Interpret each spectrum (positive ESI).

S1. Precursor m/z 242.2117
strong [over 30%]: [81.070 [C6H9+]; 83.086 [C6H11+]; 95.086 [C7H11+]; 97.101 [C7H13+]; 109.101 [C8H13+]; 123.117 [C9H15+]; 179.180 [C13H23+ (CH5NO2 lost)]; 189.164 [C14H21+ (2 H2O + NH3 lost)]; 242.212 [C14H28NO2+ (precursor)]]
medium [5 to 30%]: [55.055 [C4H7+]; 67.055 [C5H7+]; 69.070 [C5H9+]; 107.086 [C8H11+]; 225.185 [C14H25O2+ (NH3 lost)]]
Annotation: The ion is C14H28NO2+. Estimated probability 1.00. Retention time: 10.2 min.

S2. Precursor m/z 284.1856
strong [over 30%]: [141.055 [C7H9O3+]; 239.128 [C13H19O4+ (C2H7N lost)]]
medium [5 to 30%]: [71.086 [C5H11+]; 99.081 [C6H11O+]; 125.023 [C6H5O3+]]
Annotation: The ion is C15H26NO4+. Estimated probability 0.99. Retention time: 10.1 min.

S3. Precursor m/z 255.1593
strong [over 30%]: [195.138 [C12H19O2+ (C2H4O2 lost)]]
medium [5 to 30%]: [57.070 [C4H9+]; 109.101 [C8H13+]; 137.096 [C9H13O+]; 139.075 [C8H11O2+]; 149.133 [C11H17+]; 151.148 [C11H19+]; 167.143 [C11H19O+ (C3H4O3 lost)]; 255.159 [C14H23O4+ (precursor)]]
weak [up to 5%]: [95.086 [C7H11+]]
Annotation: The ion is C14H23O4+. Estimated probability 0.99. Retention time: 10.2 min.

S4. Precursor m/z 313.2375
strong [over 30%]: [141.127; 277.217 [C18H29O2+ (2 H2O lost)]; 295.227 [C18H31O3+ (H2O lost)]]
medium [5 to 30%]: [67.055 [C5H7+]; 71.086 [C5H11+]; 81.070 [C6H9+]; 99.081 [C6H11O+]; 107.086 [C8H11+]; 109.101 [C8H13+]; 135.117 [C10H15+]; 161.133 [C12H17+]; 163.111 [C11H15O+]; 169.122; 214.032]
Annotation: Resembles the [M+H-H2O]+ spectrum of FA 18:2;O3 (m/z 311.2217); the precursor differs by +H2. Ion formula C18H33O4+. The formula is firmer than the structure. Retention time: 10.1 min.

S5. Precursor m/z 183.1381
strong [over 30%]: [155.143 [C10H19O+ (CO lost)]]
medium [5 to 30%]: [57.070 [C4H9+]; 69.070 [C5H9+]; 71.050 [C4H7O+]; 81.070 [C6H9+]; 85.101 [C6H13+ (C5H6O2 lost)]; 95.086 [C7H11+ (C4H8O2 lost)]; 113.096 [C7H13O+ (C4H6O lost)]; 118.968; 123.081 [C8H11O+ (C3H8O lost)]]
weak [up to 5%]: [67.055 [C5H7+]; 109.101 [C8H13+ (C3H6O2 lost)]]
Annotation: The ion is C11H19O2+. Estimated probability 1.00. Retention time: 10.2 min.

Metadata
Source given for the study: 818|Bacteroides thetaiotaomicron
Acquired on: Q Exactive
Run details: extract: C18 SPE, methanol-water (1:1); medium: PSB; method: C18 reverse phase, positive mode, Q Exactive; time: 72 h; treatment: Buns extract
Project: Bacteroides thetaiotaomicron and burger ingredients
